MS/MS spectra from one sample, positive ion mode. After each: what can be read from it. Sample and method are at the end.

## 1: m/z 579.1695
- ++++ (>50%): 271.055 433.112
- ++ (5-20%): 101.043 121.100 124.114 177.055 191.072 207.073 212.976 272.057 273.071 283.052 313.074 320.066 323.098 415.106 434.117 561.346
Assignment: Likely formula C27H30O14 ([M+H]+, ion C27H31O14+). Observed at 140 s.
Peak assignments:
- 121.100 = C9H13+
- 177.055 = C10H9O3+
- 313.074 = C10H17O11+
- 323.098 = C12H19O10+
- 415.106 = C14H23O14+
- 433.112 = C21H21O10+
Chance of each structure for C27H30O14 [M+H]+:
- 0.16 Vitexin-2''-O-rhamnoside, CC1OC(OC2C(c3c(O)cc(O)c4c(=O)cc(-c5ccc(O)cc5)oc34)OC(CO)C(O)C2O)C(O)C(O)C1O
- 0.06 CC1OC(OC2C(Oc3ccc(-c4coc5cc(O)cc(O)c5c4=O)cc3)OC(CO)C(O)C2O)C(O)C(O)C1O
- 0.04 CC1OC(OC2C(c3cc(-c4cc(=O)c5c(O)cc(O)cc5o4)ccc3O)OC(CO)C(O)C2O)C(O)C(O)C1O
- 0.03 CC1OC(OC2OC(COc3cc(O)c4c(=O)cc(-c5ccc(O)cc5)oc4c3)C(O)C(O)C2O)C(O)C(O)C1O
- 0.71 none of these

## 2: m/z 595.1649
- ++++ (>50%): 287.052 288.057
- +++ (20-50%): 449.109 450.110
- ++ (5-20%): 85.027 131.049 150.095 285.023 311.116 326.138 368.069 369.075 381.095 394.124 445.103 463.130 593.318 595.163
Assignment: Ion formula C27H31O15+; adduct and structure open. Observed at 140 s.
Peak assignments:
- 85.027 = C4H5O2+
- 131.049 = C9H7O+
- 285.023 = C11H9O9+
- 287.052 = C15H11O6+
- 381.095 = C21H17O7+
- 449.109 = C21H21O11+
- 595.163 = C27H31O15+ precursor

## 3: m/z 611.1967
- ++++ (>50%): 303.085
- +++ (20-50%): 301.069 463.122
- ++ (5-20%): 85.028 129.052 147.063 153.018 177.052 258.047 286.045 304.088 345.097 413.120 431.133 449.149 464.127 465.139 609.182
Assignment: Tentative: Hesperidin (C28H34O15, [M+H]+), COc1ccc(C2CC(=O)c3c(O)cc(OC4OC(COC5OC(C)C(O)C(O)C5O)C(O)C(O)C4O)cc3O2)cc1O, or a close isomer. Could also be Neohesperidin (COc1ccc(C2CC(=O)c3c(O)cc(OC4OC(CO)C(O)C(O)C4OC4OC(C)C(O)C(O)C4O)cc3O2)cc1O). Observed at 145 s.
Peak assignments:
- 85.028 = C4H5O2+
- 147.063 = C6H11O4+
- 153.018 = C7H5O4+
- 303.085 = C16H15O6+
- 345.097 = C18H17O7+
- 413.120 = C22H21O8+
- 431.133 = C22H23O9+
- 465.139 = C22H25O11+

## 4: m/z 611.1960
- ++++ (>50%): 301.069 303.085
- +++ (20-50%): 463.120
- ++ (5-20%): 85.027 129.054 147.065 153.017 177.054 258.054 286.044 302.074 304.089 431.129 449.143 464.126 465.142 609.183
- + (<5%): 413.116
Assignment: [M+H]+ of C28H34O15. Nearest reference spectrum Hesperidin, COc1ccc(C2CC(=O)c3c(O)cc(OC4OC(COC5OC(C)C(O)C(O)C5O)C(O)C(O)C4O)cc3O2)cc1O; the fit is partial, so an isomer is as likely. Ambiguous: Neohesperidin (COc1ccc(C2CC(=O)c3c(O)cc(OC4OC(CO)C(O)C(O)C4OC4OC(C)C(O)C(O)C4O)cc3O2)cc1O) fits too. Observed at 146 s.
Peak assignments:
- 85.027 = C4H5O2+
- 129.054 = C6H9O3+
- 147.065 = C6H11O4+
- 153.017 = C7H5O4+
- 177.054 = C10H9O3+
- 303.085 = C16H15O6+
- 431.129 = C22H23O9+
- 449.143 = C22H25O10+
- 465.142 = C22H25O11+

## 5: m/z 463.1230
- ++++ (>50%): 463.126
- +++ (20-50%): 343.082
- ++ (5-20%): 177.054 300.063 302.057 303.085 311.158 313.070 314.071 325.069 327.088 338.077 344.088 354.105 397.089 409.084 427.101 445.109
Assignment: Ion formula C22H23O11+; adduct and structure open. May be an in-source fragment. Observed at 149 s.
Peak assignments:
- 177.054 = C10H9O3+
- 303.085 = C16H15O6+
- 313.070 = C17H13O6+
- 325.069 = C18H13O6+
- 343.082 = C18H15O7+
- 397.089 = C21H17O8+ (loss of CH6O3)
- 427.101 = C22H19O9+ (loss of 2 H2O)
- 445.109 = C22H21O10+ (loss of H2O)
- 463.126 = C22H23O11+ precursor

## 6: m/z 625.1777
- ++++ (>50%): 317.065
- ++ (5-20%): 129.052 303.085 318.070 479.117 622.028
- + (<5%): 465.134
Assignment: Ion formula C28H33O16+; adduct and structure open. Observed at 160 s.
Peak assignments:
- 303.085 = C16H15O6+
- 317.065 = C16H13O7+
- 465.134 = C22H25O11+
- 479.117 = C22H23O12+

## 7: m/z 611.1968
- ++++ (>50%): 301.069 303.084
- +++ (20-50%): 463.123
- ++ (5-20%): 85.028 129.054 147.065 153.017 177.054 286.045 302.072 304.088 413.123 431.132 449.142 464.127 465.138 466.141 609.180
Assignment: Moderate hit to Hesperidin, OC1C(COC2OC(C)C(O)C(O)C2O)OC(Oc2cc(O)c3c(c2)OC(c2ccc(OC)c(O)c2)CC3=O)C(O)C1O; C28H34O15 as [M+H]+. The formula is firmer than the structure. Could also be Neohesperidin (COc1ccc(C2CC(=O)c3c(O)cc(OC4OC(CO)C(O)C(O)C4OC4OC(C)C(O)C(O)C4O)cc3O2)cc1O). Observed at 163 s.
Peak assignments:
- 85.028 = C4H5O2+
- 129.054 = C6H9O3+
- 153.017 = C7H5O4+
- 177.054 = C10H9O3+
- 301.069 = C16H13O6+
- 303.084 = C16H15O6+
- 413.123 = C22H21O8+
- 431.132 = C22H23O9+
- 449.142 = C22H25O10+
- 465.138 = C22H25O11+

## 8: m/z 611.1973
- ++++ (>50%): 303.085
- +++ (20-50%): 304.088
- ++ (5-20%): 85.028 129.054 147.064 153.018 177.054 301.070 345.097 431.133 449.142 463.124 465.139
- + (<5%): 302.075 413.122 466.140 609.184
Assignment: [M+H]+ of C28H34O15. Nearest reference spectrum Hesperidin, COc1ccc(C2CC(=O)c3c(O)cc(OC4OC(COC5OC(C)C(O)C(O)C5O)C(O)C(O)C4O)cc3O2)cc1O; the fit is partial, so an isomer is as likely. The spectrum does not separate it from 7-[(2-O-alpha-L-Rhamnopyranosyl-beta-D-glucopyranosyl)oxy]-4',5-dihydroxy-3'-methoxyflavanone (COc1cc(C2CC(=O)c3c(O)cc(OC4OC(CO)C(O)C(O)C4OC4OC(C)C(O)C(O)C4O)cc3O2)ccc1O). Observed at 166 s.
Peak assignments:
- 85.028 = C4H5O2+
- 129.054 = C6H9O3+
- 147.064 = C6H11O4+
- 153.018 = C7H5O4+
- 177.054 = C10H9O3+
- 303.085 = C16H15O6+
- 345.097 = C18H17O7+
- 413.122 = C22H21O8+
- 431.133 = C22H23O9+
- 449.142 = C22H25O10+
- 465.139 = C22H25O11+

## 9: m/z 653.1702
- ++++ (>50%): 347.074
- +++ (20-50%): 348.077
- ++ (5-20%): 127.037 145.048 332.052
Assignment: Ion formula C29H33O17+; adduct and structure open. Observed at 176 s.
Peak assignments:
- 145.048 = C6H9O4+
- 347.074 = C17H15O8+

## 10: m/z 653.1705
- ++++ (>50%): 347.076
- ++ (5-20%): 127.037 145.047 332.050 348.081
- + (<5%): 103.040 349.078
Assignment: Ion formula C29H33O17+; adduct and structure open. Observed at 177 s.
Peak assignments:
- 103.040 = C4H7O3+
- 127.037 = C6H7O3+
- 347.076 = C17H15O8+

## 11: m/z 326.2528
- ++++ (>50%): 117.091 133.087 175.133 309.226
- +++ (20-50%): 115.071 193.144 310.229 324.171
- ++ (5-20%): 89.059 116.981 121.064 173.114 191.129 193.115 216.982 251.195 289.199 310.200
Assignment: Ion formula C15H36NO6+; adduct and structure open. Observed at 181 s.
Peak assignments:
- 89.059 = C4H9O2+
- 117.091 = C6H13O2+
- 121.064 = C8H9O+
- 175.133 = C9H19O3+
- 193.144 = C9H21O4+
- 309.226 = C15H33O6+ (loss of NH3)

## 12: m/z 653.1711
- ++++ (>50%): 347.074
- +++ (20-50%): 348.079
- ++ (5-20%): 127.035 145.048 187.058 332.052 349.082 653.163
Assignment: Ion formula C29H33O17+; adduct and structure open. Observed at 181 s.
Peak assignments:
- 145.048 = C6H9O4+
- 187.058 = C8H11O5+
- 347.074 = C17H15O8+
- 653.163 = C29H33O17+ precursor

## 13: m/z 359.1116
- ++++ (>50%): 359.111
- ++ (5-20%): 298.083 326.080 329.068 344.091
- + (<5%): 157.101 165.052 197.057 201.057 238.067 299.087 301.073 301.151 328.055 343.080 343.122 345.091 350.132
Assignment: Likely formula C19H18O7 ([M+H]+, ion C19H19O7+). Observed at 239 s.
Peak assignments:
- 157.101 = C12H13+
- 197.057 = C13H9O2+
- 343.080 = C18H15O7+ (loss of CH4)
- 359.111 = C19H19O7+ precursor
Chance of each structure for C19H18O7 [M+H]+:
- 0.11 COc1cc(OC)c2c(=O)c(O)c(-c3ccc(OC)c(OC)c3)oc2c1
- 0.89 none of these

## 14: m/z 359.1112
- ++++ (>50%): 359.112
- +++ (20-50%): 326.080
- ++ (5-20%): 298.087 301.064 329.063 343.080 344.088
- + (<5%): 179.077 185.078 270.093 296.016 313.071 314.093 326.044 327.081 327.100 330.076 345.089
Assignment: Likely formula C19H18O7 ([M+H]+, ion C19H19O7+). Observed at 243 s.
Peak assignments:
- 185.078 = C9H13O4+
- 313.071 = C17H13O6+ (loss of C2H6O)
- 329.063 = C17H13O7+ (loss of C2H6)
- 343.080 = C18H15O7+ (loss of CH4)
- 359.112 = C19H19O7+ precursor

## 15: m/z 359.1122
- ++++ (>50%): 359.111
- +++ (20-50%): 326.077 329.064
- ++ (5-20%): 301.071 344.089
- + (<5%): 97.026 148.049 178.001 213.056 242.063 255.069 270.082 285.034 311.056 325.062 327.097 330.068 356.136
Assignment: Likely formula C19H18O7 ([M+H]+, ion C19H19O7+). Observed at 246 s.
Peak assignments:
- 213.056 = C13H9O3+
- 301.071 = C16H13O6+ (loss of C3H6O)
- 311.056 = C17H11O6+ (loss of C2H8O)
- 329.064 = C17H13O7+ (loss of C2H6)
- 359.111 = C19H19O7+ precursor
Chance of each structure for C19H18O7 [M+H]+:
- 0.07 Diplotrin B, COc1ccc(-c2oc3c(OC)c(OC)ccc3c(=O)c2OC)cc1O
- 0.04 5-Hydroxy-3,7,8,2'-tetramethoxyflavone, COc1ccccc1-c1oc2c(OC)c(OC)cc(O)c2c(=O)c1OC
- 0.89 none of these

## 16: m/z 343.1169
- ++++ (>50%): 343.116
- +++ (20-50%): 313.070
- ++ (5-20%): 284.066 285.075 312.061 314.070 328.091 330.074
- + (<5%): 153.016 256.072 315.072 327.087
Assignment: [M+H]+ of C19H18O6. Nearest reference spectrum 6-Demethoxytangeretin, COc1ccc(-c2cc(=O)c3c(OC)cc(OC)c(OC)c3o2)cc1; the fit is partial, so an isomer is as likely. Observed at 293 s.
Peak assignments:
- 153.016 = C7H5O4+
- 285.075 = C16H13O5+ (loss of C3H6O)
- 313.070 = C17H13O6+ (loss of C2H6)
- 327.087 = C18H15O6+ (loss of CH4)
- 343.116 = C19H19O6+ precursor

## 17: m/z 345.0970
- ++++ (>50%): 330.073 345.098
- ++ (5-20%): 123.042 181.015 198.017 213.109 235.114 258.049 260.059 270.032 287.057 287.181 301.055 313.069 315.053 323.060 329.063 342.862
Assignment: Likely formula C18H16O7 ([M+H]+, ion C18H17O7+). Likely class: Flavonoids. Observed at 304 s.
Peak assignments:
- 313.069 = C17H13O6+ (loss of CH4O)
- 329.063 = C17H13O7+ (loss of CH4)
- 345.098 = C18H17O7+ precursor
Chance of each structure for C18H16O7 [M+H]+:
- 0.07 Cirsilineol, COc1cc(-c2cc(=O)c3c(O)c(OC)c(OC)cc3o2)ccc1O
- 0.04 Eupatorin, COc1ccc(-c2cc(=O)c3c(O)c(OC)c(OC)cc3o2)cc1O
- 0.03 Pachypodol, COc1cc(O)c2c(=O)c(OC)c(-c3ccc(O)c(OC)c3)oc2c1
- 0.86 none of these

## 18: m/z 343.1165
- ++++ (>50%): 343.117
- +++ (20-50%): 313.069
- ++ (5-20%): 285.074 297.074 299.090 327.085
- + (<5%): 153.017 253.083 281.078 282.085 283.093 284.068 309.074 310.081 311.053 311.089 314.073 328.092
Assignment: Putatively Scutellarein tetramethyl ether (C19H18O6, [M+H]+): COc1ccc(-c2cc(=O)c3c(OC)c(OC)c(OC)cc3o2)cc1. Observed at 318 s.
Peak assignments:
- 153.017 = C7H5O4+
- 253.083 = C16H13O3+ (loss of C3H6O3)
- 281.078 = C17H13O4+ (loss of C2H6O2)
- 285.074 = C16H13O5+ (loss of C3H6O)
- 297.074 = C17H13O5+ (loss of C2H6O)
- 299.090 = C17H15O5+ (loss of C2H4O)
- 309.074 = C18H13O5+ (loss of CH6O)
- 311.089 = C18H15O5+ (loss of CH4O)
- 313.069 = C17H13O6+ (loss of C2H6)
- 327.085 = C18H15O6+ (loss of CH4)
- 343.117 = C19H19O6+ precursor

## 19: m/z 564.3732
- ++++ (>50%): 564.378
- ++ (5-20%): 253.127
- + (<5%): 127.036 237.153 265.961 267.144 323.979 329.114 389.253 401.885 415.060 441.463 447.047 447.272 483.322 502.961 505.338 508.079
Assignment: Unassigned. Observed at 320 s.

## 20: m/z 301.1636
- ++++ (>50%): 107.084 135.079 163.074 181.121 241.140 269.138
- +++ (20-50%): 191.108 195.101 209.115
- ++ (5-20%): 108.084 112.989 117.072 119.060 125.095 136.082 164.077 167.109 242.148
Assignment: Likely formula C15H24O6 ([M+H]+, ion C15H25O6+). Observed at 340 s.
Peak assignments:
- 125.095 = C8H13O+
- 135.079 = C9H11O+
- 163.074 = C10H11O2+
- 181.121 = C11H17O2+
- 195.101 = C11H15O3+
- 209.115 = C12H17O3+ (loss of C3H8O3)
- 269.138 = C14H21O5+ (loss of CH4O)

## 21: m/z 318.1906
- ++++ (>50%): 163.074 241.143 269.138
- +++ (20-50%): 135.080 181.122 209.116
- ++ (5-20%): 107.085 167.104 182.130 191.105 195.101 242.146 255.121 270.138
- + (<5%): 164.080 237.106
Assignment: Likely formula C15H24O6 ([M+NH4]+, ion C15H28NO6+). Observed at 340 s.
Peak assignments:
- 107.085 = C8H11+
- 135.080 = C9H11O+
- 163.074 = C10H11O2+
- 181.122 = C11H17O2+
- 191.105 = C12H15O2+
- 209.116 = C12H17O3+
- 241.143 = C13H21O4+ (loss of C2H7NO2)
- 255.121 = C13H19O5+ (loss of C2H9NO)
- 269.138 = C14H21O5+ (loss of CH7NO)

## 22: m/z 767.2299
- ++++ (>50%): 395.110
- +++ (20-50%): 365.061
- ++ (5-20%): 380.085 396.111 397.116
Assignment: Ion formula C40H40NaO14+; adduct and structure open. Likely class: Flavonoids. Observed at 341 s.

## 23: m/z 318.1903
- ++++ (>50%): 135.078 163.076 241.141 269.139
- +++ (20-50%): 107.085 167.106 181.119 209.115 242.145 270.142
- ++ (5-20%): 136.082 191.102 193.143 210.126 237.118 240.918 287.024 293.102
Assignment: Likely formula C15H24O6 ([M+NH4]+, ion C15H28NO6+). Observed at 341 s.
Peak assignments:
- 107.085 = C8H11+
- 163.076 = C10H11O2+
- 167.106 = C10H15O2+
- 193.143 = C9H21O4+
- 209.115 = C12H17O3+
- 241.141 = C13H21O4+ (loss of C2H7NO2)
- 269.139 = C14H21O5+ (loss of CH7NO)

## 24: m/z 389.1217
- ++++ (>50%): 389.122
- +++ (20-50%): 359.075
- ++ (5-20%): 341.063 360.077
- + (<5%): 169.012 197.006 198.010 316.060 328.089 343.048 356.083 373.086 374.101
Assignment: C20H20O8, [M+H]+: 5-Demethylnobiletin or an isomer (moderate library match). COc1ccc(-c2cc(=O)c3c(O)c(OC)c(OC)c(OC)c3o2)cc1OC. Observed at 360 s.
Peak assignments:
- 169.012 = C7H5O5+
- 197.006 = C8H5O6+
- 341.063 = C18H13O7+ (loss of C2H8O)
- 359.075 = C18H15O8+ (loss of C2H6)
- 389.122 = C20H21O8+ precursor

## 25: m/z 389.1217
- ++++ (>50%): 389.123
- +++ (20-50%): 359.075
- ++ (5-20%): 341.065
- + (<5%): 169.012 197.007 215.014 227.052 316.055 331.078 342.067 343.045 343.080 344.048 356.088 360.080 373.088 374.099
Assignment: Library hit: 5-Demethylnobiletin; C20H20O8; [M+H]+; COc1ccc(-c2cc(=O)c3c(O)c(OC)c(OC)c(OC)c3o2)cc1OC. Isomers are not excluded. Observed at 361 s.
Peak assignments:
- 169.012 = C7H5O5+
- 197.007 = C8H5O6+
- 227.052 = C10H11O6+
- 331.078 = C17H15O7+ (loss of C3H6O)
- 341.065 = C18H13O7+ (loss of C2H8O)
- 343.080 = C18H15O7+ (loss of C2H6O)
- 359.075 = C18H15O8+ (loss of C2H6)
- 373.088 = C19H17O8+ (loss of CH4)
- 389.123 = C20H21O8+ precursor

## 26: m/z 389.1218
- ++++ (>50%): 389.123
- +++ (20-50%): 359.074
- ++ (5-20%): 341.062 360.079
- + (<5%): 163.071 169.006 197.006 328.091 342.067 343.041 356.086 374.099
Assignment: [M+H]+ of C20H20O8. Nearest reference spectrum 5-Demethylnobiletin, COc1ccc(-c2cc(=O)c3c(O)c(OC)c(OC)c(OC)c3o2)cc1OC; the fit is partial, so an isomer is as likely. Observed at 362 s.
Peak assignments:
- 197.006 = C8H5O6+
- 341.062 = C18H13O7+ (loss of C2H8O)
- 359.074 = C18H15O8+ (loss of C2H6)
- 389.123 = C20H21O8+ precursor

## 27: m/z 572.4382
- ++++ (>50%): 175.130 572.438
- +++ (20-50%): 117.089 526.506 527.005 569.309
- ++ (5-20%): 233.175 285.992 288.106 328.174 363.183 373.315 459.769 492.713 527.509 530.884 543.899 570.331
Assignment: Unassigned. Observed at 377 s.

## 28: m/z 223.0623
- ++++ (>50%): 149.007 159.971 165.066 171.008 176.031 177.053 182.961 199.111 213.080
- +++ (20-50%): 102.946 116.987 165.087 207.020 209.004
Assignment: No annotation. Observed at 421 s.

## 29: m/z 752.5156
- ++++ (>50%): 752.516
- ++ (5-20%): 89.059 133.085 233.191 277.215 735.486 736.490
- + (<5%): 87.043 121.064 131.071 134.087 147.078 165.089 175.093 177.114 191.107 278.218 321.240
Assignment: Ion formula C38H74NO13+; adduct and structure open. Observed at 455 s.
Peak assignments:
- 87.043 = C4H7O2+
- 89.059 = C4H9O2+
- 121.064 = C8H9O+
- 131.071 = C6H11O3+
- 133.085 = C6H13O3+
- 165.089 = C10H13O2+
- 191.107 = C12H15O2+
- 233.191 = C16H25O+
- 277.215 = C18H29O2+
- 321.240 = C20H33O3+
- 735.486 = C38H71O13+ (loss of NH3)
- 752.516 = C38H74NO13+ precursor

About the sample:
Source: Citrus sinensis
Acquired on: maXis 4G
Study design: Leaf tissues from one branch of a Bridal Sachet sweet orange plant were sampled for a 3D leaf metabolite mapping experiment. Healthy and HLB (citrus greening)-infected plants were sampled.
Material: leaf
Extract: ethanol (100%)
Dataset: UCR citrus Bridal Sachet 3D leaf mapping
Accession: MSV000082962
